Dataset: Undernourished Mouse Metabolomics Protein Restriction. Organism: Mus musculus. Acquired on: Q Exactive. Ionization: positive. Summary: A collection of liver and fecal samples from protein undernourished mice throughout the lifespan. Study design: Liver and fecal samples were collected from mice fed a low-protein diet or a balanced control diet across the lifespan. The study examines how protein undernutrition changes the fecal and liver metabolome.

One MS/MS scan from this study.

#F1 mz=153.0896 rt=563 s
55.0181 [3]
55.0545 [22] (C4H7+ (C5H6O2 lost))
57.0337 [6] (C3H5O+ (C6H8O lost))
57.0701 [4] (C4H9+ (C5H4O2 lost))
67.0542 [13] (C5H7+ (C4H6O2 lost))
69.0448 [3]
69.0699 [16] (C5H9+ (C4H4O2 lost))
70.0650 [3]
71.0493 [3]
71.0604 [5]
79.0541 [27] (C6H7+ (C3H6O2 lost))
81.0699 [9] (C6H9+ (C3H4O2 lost))
82.0652 [2]
83.0490 [100] (C5H7O+ (C4H6O lost))
83.0854 [4]
91.0542 [3]
93.0699 [27] (C7H9+ (C2H4O2 lost))
94.0524 [7]
95.0495 [2]
95.0604 [3]
95.0855 [5] (C7H11+ (C2H2O2 lost))
97.0649 [18] (C6H9O+ (C3H4O lost))
107.0853 [12] (C8H11+ (CH2O2 lost))
109.1011 [5] (C8H13+ (CO2 lost))
110.0711 [31]
111.0438 [2]
111.0791 [90]
112.0633 [3]
112.0867 [6]
124.0870 [3]
134.0713 [4]
135.0790 [8]
135.1165 [5]
138.0659 [5]
153.0898 [8] (C9H13O2+ (precursor))
Annotation: Composition C9H13O2+; not identified further. Estimated probability 0.92.
